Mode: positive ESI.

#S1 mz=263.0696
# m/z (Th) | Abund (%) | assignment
68.051 | 5.8 | 
84.045 | 24.2 | C4H6NO+
86.990 | 2.3 | 
88.022 | 11.4 | C3H6NS+
96.044 | 5.6 | C5H6NO+
98.984 | 3.1 | 
104.999 | 4.3 | 
114.055 | 100.0 | C5H8NO2+
115.058 | 5.2 | 
122.026 | 6.1 | C3H8NO2S+
130.051 | 5.9 | C5H8NO3+
134.027 | 19.1 | C4H8NO2S+
137.045 | 2.0 | 
142.050 | 53.0 | C6H8NO3+
143.058 | 2.1 | 
198.113 | 2.7 | 
216.123 | 4.2 | 
ID: C9H15N2O5S+; most likely C9H14N2O5S as [M+H]+. No structure assigned. Class: Carboxylic acids and derivatives. RT = 0.3 min

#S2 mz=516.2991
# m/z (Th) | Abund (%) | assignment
126.022 | 100.0 | C2H8NO3S+
133.102 | 6.2 | C10H13+
135.118 | 4.8 | C10H15+
145.100 | 7.4 | 
147.116 | 10.6 | 
149.133 | 5.8 | C11H17+
159.117 | 20.0 | C12H15+
161.132 | 17.6 | C12H17+
173.132 | 8.7 | C13H17+
175.148 | 8.6 | C13H19+
177.128 | 6.5 | C12H17O+
185.133 | 5.3 | C14H17+
189.128 | 5.6 | C13H17O+
199.147 | 10.7 | 
208.064 | 13.5 | C7H14NO4S+
211.149 | 6.1 | C16H19+
213.164 | 9.0 | C16H21+
215.180 | 4.8 | C16H23+
227.144 | 5.1 | C16H19O+
227.180 | 5.5 | C17H23+
241.158 | 4.6 | 
295.242 | 4.8 | 
300.126 | 5.8 | C14H22NO4S+
309.257 | 7.6 | 
314.144 | 5.0 | C15H24NO4S+
319.242 | 19.6 | C24H31+
320.246 | 5.4 | 
337.252 | 54.7 | 
338.256 | 17.3 | 
355.264 | 30.0 | C24H35O2+
356.267 | 8.2 | 
462.267 | 44.1 | C26H40NO4S+ loss of 3 H2O
463.270 | 12.2 | 
464.264 | 4.7 | 
480.278 | 26.4 | C26H42NO5S+ loss of 2 H2O
481.279 | 7.6 | 
ID: C26H46NO7S+; most likely C26H45NO7S as [M+H]+. No structure assigned. Class: Steroids and steroid derivatives. RT = 4.0 min.
Structure candidates for C26H45NO7S [M+H]+, most likely first: taurohyocholic acid, CC(CCC(=O)NCCS(=O)(=O)O)C1CCC2C3C(O)C(O)C4CC(O)CCC4(C)C3CCC12C 30%; CC(CCC(=O)NCCS(=O)(=O)O)C1CCC2C3(O)CCC4CC(O)CCC4(C)C3CC(O)C12C 5%; CC(CCC(=O)NCCS(=O)(=O)O)C1CCC2C3CC(O)C4CC(O)CCC4(C)C3CC(O)C12C 3%; not listed 62%

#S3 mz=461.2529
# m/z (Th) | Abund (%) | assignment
70.066 | 6.9 | C4H8N+
86.096 | 17.0 | C5H12N+
104.053 | 5.5 | C4H10NS+
116.070 | 9.0 | C5H10NO2+
120.078 | 5.5 | C3H10N3O2+
133.098 | 8.2 | C5H13N2O2+
136.063 | 8.3 | C5H6N5+
146.064 | 18.7 | C6H12NOS+
156.113 | 10.5 | C7H14N3O+
158.090 | 13.2 | 
174.060 | 7.6 | 
175.064 | 6.6 | C5H11N4OS+
175.119 | 41.4 | C6H15N4O2+
176.128 | 6.5 | C8H18NO3+
183.111 | 5.6 | C7H13N5O+•
271.175 | 27.8 | 
461.254 | 100.0 | C19H37N6O5S+ (precursor)
ID: C19H37N6O5S+; most likely C19H36N6O5S as [M+H]+. No structure assigned. Class: Polypeptides. RT = 2.9 min

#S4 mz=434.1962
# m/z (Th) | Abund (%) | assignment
76.022 | 12.0 | C2H6NS+
116.017 | 4.1 | C4H6NOS+
127.111 | 23.4 | 
129.065 | 7.4 | 
130.051 | 7.0 | C5H8NO3+
144.008 | 5.0 | 
159.084 | 100.0 | C8H15OS+
160.087 | 8.2 | 
161.081 | 5.1 | C7H13O4+
162.023 | 25.0 | C5H8NO3S+
170.026 | 4.0 | 
179.049 | 28.0 | 
184.111 | 4.4 | C13H14N+
202.124 | 16.4 | C13H16NO+
203.126 | 3.6 | 
233.060 | 6.8 | 
287.144 | 20.8 | C13H23N2O3S+
288.139 | 4.8 | 
350.132 | 3.7 | 
359.165 | 12.6 | C16H27N2O5S+ loss of C2H5NO2
ID: C18H32N3O7S+; most likely C18H31N3O7S as [M+H]+. No structure assigned. Class: Carboxylic acids and derivatives. RT = 3.6 min.
Structure candidates for C18H31N3O7S [M+H]+, most likely first: CCCCCC(=O)CCSCC(NC(=O)CCC(N)C(=O)O)C(=O)NCC(=O)O (in silico) 21%; not listed 79%

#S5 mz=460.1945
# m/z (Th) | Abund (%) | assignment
135.051 | 3.0 | 
153.062 | 2.9 | 
165.071 | 3.1 | 
177.079 | 2.7 | 
180.088 | 30.7 | C7H10N5O+ from *C1CNc2nc(N)[nH]c(=O)c2N1C
181.088 | 2.7 | 
194.104 | 25.9 | C8H12N5O+ from *CC1CNc2nc(N)[nH]c(=O)c2N1C
195.103 | 2.8 | 
313.141 | 100.0 | 
314.146 | 21.4 | 
331.152 | 6.5 | C15H19N6O3+
ID: Best structure, with high confidence: 5-methyltetrahydrofolic acid, CN1c2c(nc(N)[nH]c2=O)NCC1CNc1ccc(C(=O)NC(CCC(=O)O)C(=O)O)cc1 (C20H25N7O6, [M+H]+). Class: Pteridines and derivatives. RT = 0.8 min.
Structure candidates for C20H25N7O6 [M+H]+, most likely first: 5-methyltetrahydrofolic acid, CN1c2c(nc(N)[nH]c2=O)NCC1CNc1ccc(C(=O)NC(CCC(=O)O)C(=O)O)cc1 93%; not listed 7%

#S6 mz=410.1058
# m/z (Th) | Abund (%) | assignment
84.045 | 7.8 | C4H6NO+
88.023 | 16.3 | 
102.057 | 2.1 | 
130.050 | 100.0 | C5H8NO3+
131.053 | 6.5 | 
172.062 | 9.8 | 
174.022 | 6.5 | C6H8NO3S+
191.050 | 16.8 | 
199.055 | 2.0 | 
245.062 | 2.3 | 
259.076 | 5.4 | C10H15N2O4S+
307.078 | 2.8 | 
ID: C14H24N3O7S2+; most likely C14H23N3O7S2 as [M+H]+. No structure assigned. Class: Carboxylic acids and derivatives. RT = 2.2 min.
Structure candidates for C14H23N3O7S2 [M+H]+, most likely first: CSCSCC(NC(=O)CCC(NC(C)=O)C(=O)O)C(=O)NCC(=O)O (in silico) 21%; CSCSCC(NC(=O)C(CCC(=O)O)NC(C)=O)C(=O)NCC(=O)O 8%; not listed 71%

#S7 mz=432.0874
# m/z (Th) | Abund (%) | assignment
130.051 | 11.2 | 
194.043 | 17.5 | 
212.053 | 13.5 | 
261.033 | 18.5 | 
267.040 | 18.6 | 
327.040 | 9.8 | 
338.096 | 6.9 | C12H17N3NaO7+ loss of C2H6S2
344.072 | 9.4 | C11H19N3NaO4S2+ loss of C3H4O3
345.053 | 9.4 | 
372.079 | 6.1 | C13H21N2NaO5S2+•
375.065 | 25.0 | C12H20N2NaO6S2+ loss of C2H3NO
376.063 | 5.3 | C13H18N3O6S2+ loss of CH5NaO
390.079 | 15.4 | 
432.086 | 100.0 | C14H23N3NaO7S2+ (precursor)
ID: C14H23N3NaO7S2+; most likely C14H23N3O7S2 as [M+Na]+. No structure assigned. RT = 2.2 min.
Structure candidates for C14H23N3O7S2 [M+Na]+, most likely first: CCSSCC(NC(=O)CCC(NC(C)=O)C(=O)O)C(=O)NCC(=O)O (in silico) 20%; not listed 80%

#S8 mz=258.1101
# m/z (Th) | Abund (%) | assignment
71.075 | 2.3 | 
86.097 | 18.2 | C5H12N+
98.985 | 15.5 | H4O4P+
104.108 | 42.8 | C5H14NO+ choline
105.109 | 2.4 | 
124.999 | 100.0 | C2H6O4P+
126.004 | 3.0 | 
143.011 | 2.8 | 
166.062 | 8.3 | C5H13NO3P+ from *P(=O)([O-])OCC[N+](C)(C)C
184.073 | 58.9 | C5H15NO4P+ phosphocholine head group
258.111 | 4.2 | C8H21NO6P+ (precursor)
ID: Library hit: Glycero-3-phosphocholine; C8H20NO6P; [M+H]+; C[N+](C)(C)CCOP(=O)([O-])OCC(O)CO. Class: Lipids and lipid-like molecules > Glycerophospholipids. RT = 0.3 min

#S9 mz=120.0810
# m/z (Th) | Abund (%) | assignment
65.039 | 3.4 | 
77.041 | 9.7 | 
80.050 | 4.6 | C5H6N+ loss of C3H4
81.036 | 3.5 | 
91.055 | 35.3 | C7H7+ loss of CH3N
92.059 | 3.4 | 
93.071 | 2.9 | 
95.050 | 7.1 | 
102.047 | 7.1 | 
103.055 | 100.0 | C8H7+ loss of NH3
104.058 | 13.9 | 
105.046 | 23.5 | 
117.056 | 3.8 | 
118.066 | 8.2 | 
120.081 | 20.4 | C8H10N+ (precursor)
ID: The ion is C8H10N+. RT = 0.5 min

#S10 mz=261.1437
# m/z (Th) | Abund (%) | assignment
84.045 | 100.0 | C4H6NO+
85.048 | 4.4 | 
86.061 | 3.1 | 
86.098 | 63.2 | C5H12N+
87.100 | 3.5 | 
102.056 | 7.7 | 
103.057 | 2.4 | 
114.054 | 8.7 | 
130.050 | 24.5 | C5H8NO3+
132.102 | 22.3 | C6H14NO2+
142.050 | 33.6 | C6H8NO3+
143.051 | 3.3 | 
149.017 | 2.4 | 
152.109 | 12.7 | 
156.071 | 3.3 | 
169.086 | 13.3 | C9H13O3+ loss of C2H8N2O2
170.116 | 7.4 | 
197.123 | 3.4 | 
198.112 | 31.4 | C10H16NO3+ loss of CH5NO2
199.119 | 2.6 | 
244.119 | 11.5 | C11H18NO5+ loss of NH3
ID: [M+H]+ of C11H20N2O5: gamma-Glutamylleucine, CC(C)CC(NC(=O)CCC(N)C(=O)O)C(=O)O, or an isomer much like it. Class: Carboxylic acids and derivatives. RT = 1.2 min.
Structure candidates for C11H20N2O5 [M+H]+, most likely first: gamma-Glutamylleucine, CC(C)CC(NC(=O)CCC(N)C(=O)O)C(=O)O 48%; gamma-Glu-Ile, CCC(C)C(NC(=O)CCC(N)C(=O)O)C(=O)O 5%; CC(C)CC(NC(CCC(N)=O)C(=O)O)C(=O)O 4%; Glu-Leu, CC(C)CC(NC(=O)C(N)CCC(=O)O)C(=O)O 3%; not listed 40%

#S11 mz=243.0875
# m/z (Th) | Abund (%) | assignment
91.054 | 2.2 | C7H7+
103.055 | 3.9 | C8H7+
118.066 | 5.5 | C8H8N+
130.065 | 11.2 | C9H8N+
145.076 | 24.7 | C9H9N2+ loss of C3H2N2O2
157.066 | 7.0 | 
170.071 | 32.9 | C10H8N3+ loss of C2H3NO2
171.075 | 3.2 | 
172.087 | 100.0 | C10H10N3+ loss of C2HNO2
173.091 | 8.4 | 
182.070 | 2.6 | 
190.097 | 5.4 | 
197.080 | 2.4 | 
198.066 | 91.5 | C11H8N3O+ loss of CH3NO
199.070 | 12.4 | 
199.098 | 2.2 | C11H11N4+ loss of CO2
200.082 | 10.0 | C11H10N3O+ loss of HNCO
216.076 | 58.2 | C11H10N3O2+ loss of HCN
217.079 | 5.1 | 
243.088 | 58.5 | C12H11N4O2+ (precursor)
ID: Neutral formula C12H10N4O2 ([M+H]+); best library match lumichrome, SMILES Cc1cc2nc3[nH]c(=O)[nH]c(=O)c3nc2cc1C. A positional isomer or stereoisomer could give the same spectrum. Compound class: Pteridines and derivatives. RT = 3.5 min

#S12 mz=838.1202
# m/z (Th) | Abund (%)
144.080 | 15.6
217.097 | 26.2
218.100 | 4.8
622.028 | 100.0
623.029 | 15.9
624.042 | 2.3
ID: No confident match or formula. RT = 1.6 min

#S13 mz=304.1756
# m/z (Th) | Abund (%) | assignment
69.071 | 5.8 | 
84.046 | 3.2 | 
85.030 | 52.8 | 
86.032 | 2.3 | 
97.065 | 18.6 | C6H9O+
103.039 | 2.6 | 
115.074 | 19.1 | 
116.078 | 2.9 | 
125.060 | 100.0 | C7H9O2+
126.064 | 6.7 | 
129.079 | 3.3 | 
130.051 | 3.2 | 
143.070 | 29.2 | C7H11O3+
144.102 | 16.1 | C7H14NO2+
145.107 | 2.9 | 
177.032 | 7.9 | 
185.038 | 4.8 | 
199.097 | 6.4 | C10H15O4+
209.078 | 3.8 | 
227.092 | 24.4 | C11H15O5+ loss of C3H11NO
228.099 | 2.9 | 
231.045 | 4.2 | 
245.104 | 7.4 | 
304.176 | 35.1 | C14H26NO6+ (precursor)
ID: CAR 7:1;O2, C14H25NO6, [M+H]+; acylcarnitine by its class-specific fragments. RT = 1.1 min

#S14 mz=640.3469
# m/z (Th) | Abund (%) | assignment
106.065 | 3.3 | 
121.102 | 3.2 | 
122.059 | 14.9 | C7H8NO+
140.069 | 8.1 | 
152.070 | 8.8 | C8H10NO2+
170.080 | 5.8 | 
188.092 | 37.9 | C8H14NO4+
189.096 | 4.2 | 
206.104 | 8.7 | C8H16NO5+
220.039 | 8.2 | 
250.053 | 2.7 | 
283.017 | 5.6 | 
286.994 | 5.9 | 
294.072 | 7.0 | 
337.274 | 100.0 | C21H37O3+
338.276 | 17.6 | 
339.280 | 3.2 | 
361.274 | 11.9 | C23H37O3+
362.277 | 5.3 | 
461.208 | 5.5 | 
463.224 | 9.3 | 
478.284 | 2.8 | 
481.228 | 3.8 | 
538.296 | 13.7 | 
539.293 | 6.5 | 
556.305 | 36.1 | C28H47NO8P+ loss of CH8O4
557.302 | 10.6 | 
586.317 | 7.2 | 
604.320 | 6.3 | 
623.162 | 3.7 | 
ID: C29H55NO12P+; most likely C29H54NO12P as [M+H]+. No structure assigned. Class: Glycerophospholipids. RT = 6.1 min.
Structure candidates for C29H54NO12P [M+H]+, most likely first: CCCCCC=CCC=CCCCCCCCC(=O)OCC(O)COP(=O)(O)OCCNCC1(O)OCC(O)C(O)C1O 44%; CCCCCC=CCC=CCCCCCCCC(=O)OC(CO)COP(=O)(O)OCCNCC1(O)OCC(O)C(O)C1O 27%; Hexosyl LPE 18:2, CCCCCC=CCC=CCCCCCCCC(=O)OC(CO)COP(=O)(O)OCCNC1OC(CO)C(O)C(O)C1O 6%; not listed 23%

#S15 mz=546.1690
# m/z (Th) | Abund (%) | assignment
127.038 | 3.7 | 
136.062 | 9.5 | C5H6N5+
162.080 | 6.0 | 
177.032 | 2.5 | 
188.058 | 5.2 | C8H6N5O+
192.051 | 4.1 | 
206.067 | 8.2 | 
234.060 | 9.2 | 
252.072 | 100.0 | 
253.075 | 19.2 | 
254.080 | 3.8 | 
384.120 | 6.4 | C19H18N3O6+
385.122 | 2.7 | 
546.170 | 12.3 | C20H28N5O13+ (precursor)
ID: C20H28N5O13+; most likely C20H27N5O13 as [M+H]+. No structure assigned. Class: Purine nucleosides. RT = 0.7 min.
Structure candidates for C20H27N5O13 [M+H]+, most likely first: O=C(O)CC(Nc1ncnc2c1ncn2C1OC(COC2OC(CO)C(O)C(O)C2O)C(O)C1O)C(=O)O (in silico) 14%; O=C(O)CC(Nc1ncnc2c1ncn2C1OC(CO)C(OC2OC(CO)C(O)C(O)C2O)C1O)C(=O)O (in silico) 3%; not listed 83%

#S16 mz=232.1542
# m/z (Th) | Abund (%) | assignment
84.080 | 3.9 | 
85.029 | 100.0 | C4H5O2+
86.031 | 4.9 | 
95.060 | 2.3 | 
144.102 | 16.4 | C7H14NO2+ loss of C4H8O2
173.080 | 12.9 | 
232.155 | 9.1 | C11H22NO4+ (precursor)
ID: CAR 4:0, C11H21NO4, [M+H]+; acylcarnitine by its class-specific fragments. The spectrum gives chain length, not branching or attachment site. RT = 0.7 min

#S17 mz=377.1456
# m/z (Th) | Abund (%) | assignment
172.087 | 13.8 | C10H10N3+
198.066 | 4.1 | C11H8N3O+
200.081 | 6.3 | 
216.076 | 9.3 | 
243.087 | 100.0 | 
244.091 | 12.1 | 
359.135 | 6.6 | C17H19N4O5+ loss of H2O
377.145 | 33.6 | C17H21N4O6+ (precursor)
ID: Putatively Riboflavin (C17H20N4O6, [M+H]+): Cc1cc2nc3c(=O)[nH]c(=O)nc-3n(CC(O)C(O)C(O)CO)c2cc1C. Class: Organoheterocyclic compounds > Pteridines and derivatives. RT = 2.8 min

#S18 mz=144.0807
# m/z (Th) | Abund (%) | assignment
89.039 | 3.5 | C7H5+ loss of C3H5N
90.048 | 3.8 | C7H6+•
91.057 | 9.4 | 
102.049 | 4.7 | 
103.055 | 7.4 | C8H7+ loss of C2H3N
115.055 | 33.3 | C9H7+ loss of CH3N
116.060 | 10.5 | 
117.058 | 26.3 | C8H7N+•
118.065 | 4.3 | C8H8N+ loss of C2H2
126.048 | 4.5 | 
127.053 | 13.3 | 
128.051 | 23.5 | C9H6N+ loss of CH4
129.056 | 3.6 | 
141.055 | 3.5 | 
142.065 | 14.8 | 
144.080 | 100.0 | C10H10N+ (precursor)
ID: The ion is C10H10N+. May be an in-source fragment. Possibly an in-source product of S12. RT = 1.6 min

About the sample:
Organism or sample type: Mus musculus
MS platform: impact
Sample: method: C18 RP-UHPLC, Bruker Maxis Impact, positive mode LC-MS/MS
